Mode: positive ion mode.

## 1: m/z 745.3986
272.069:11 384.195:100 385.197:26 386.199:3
Ion formula C48H54N2NaO4+; adduct and structure open. Class: Benzene and substituted derivatives. (p = 0.92). Eluted at 9.5 min.

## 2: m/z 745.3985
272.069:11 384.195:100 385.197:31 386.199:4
Ion formula C48H54N2NaO4+; adduct and structure open. (p = 0.92). Eluted at 9.5 min.

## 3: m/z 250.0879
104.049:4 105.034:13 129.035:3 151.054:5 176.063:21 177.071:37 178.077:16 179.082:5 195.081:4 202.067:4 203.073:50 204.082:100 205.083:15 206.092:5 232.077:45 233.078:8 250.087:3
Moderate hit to 2-Cyano-3,3-diphenylacrylic acid, N#CC(C(=O)O)=C(c1ccccc1)c1ccccc1; C16H11NO2 as [M+H]+. The formula is firmer than the structure. Eluted at 9.5 min.
Assigned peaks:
  m/z 105.034 C7H5O+ (C9H7NO lost)
  m/z 151.054 C12H7+ (C4H5NO2 lost)
  m/z 177.071 C14H9+ (C2H3NO2 lost)
  m/z 204.082 C15H10N+ (CH2O2 lost)
  m/z 232.077 C16H10NO+ (H2O lost)
  m/z 250.087 C16H12NO2+ precursor

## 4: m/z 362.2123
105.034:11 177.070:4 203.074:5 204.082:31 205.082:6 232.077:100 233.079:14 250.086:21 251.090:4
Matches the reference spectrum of Octocrylene. Formula C24H27NO2, ion [M+H]+, structure CCCCC(CC)COC(=O)C(C#N)=C(c1ccccc1)c1ccccc1. Eluted at 9.5 min.
Assigned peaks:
  m/z 105.034 C7H5O+
  m/z 177.070 C14H9+ (C10H19NO2 lost)
  m/z 204.082 C15H10N+ from *C(C#N)=C(c1ccccc1)c1ccccc1
  m/z 232.077 C16H10NO+ from *C(=O)C(C#N)=C(c1ccccc1)c1ccccc1
  m/z 250.086 C16H12NO2+ from *OC(=O)C(C#N)=C(c1ccccc1)c1ccccc1

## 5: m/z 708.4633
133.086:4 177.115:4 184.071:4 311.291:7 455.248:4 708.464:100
Formula only (level 4): ion C39H67NO8P+; adduct uncertain. Eluted at 10.6 min.
Assigned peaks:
  m/z 184.071 C5H15NO4P+
  m/z 311.291 C20H39O2+
  m/z 708.464 C39H67NO8P+ precursor

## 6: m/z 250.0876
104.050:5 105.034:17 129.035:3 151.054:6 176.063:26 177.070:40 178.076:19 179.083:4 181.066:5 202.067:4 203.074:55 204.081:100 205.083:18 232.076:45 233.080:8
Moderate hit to 2-Cyano-3,3-diphenylacrylic acid, N#CC(C(=O)O)=C(c1ccccc1)c1ccccc1; C16H11NO2 as [M+H]+. The formula is firmer than the structure. Possibly an in-source product of scan 4. Eluted at 9.5 min.
Assigned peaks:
  m/z 105.034 C7H5O+ (C9H7NO lost)
  m/z 177.070 C14H9+ (C2H3NO2 lost)
  m/z 204.081 C15H10N+ (CH2O2 lost)
  m/z 232.076 C16H10NO+ (H2O lost)

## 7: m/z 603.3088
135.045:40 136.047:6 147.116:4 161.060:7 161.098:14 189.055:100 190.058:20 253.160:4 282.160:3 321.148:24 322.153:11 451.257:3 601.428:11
Unknown. Eluted at 10.6 min.

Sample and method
Source given for the study: Homo sapiens
Instrument: maXis
This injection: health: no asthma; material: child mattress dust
Dataset: Mattress Dust
Keywords: asthma
Accession: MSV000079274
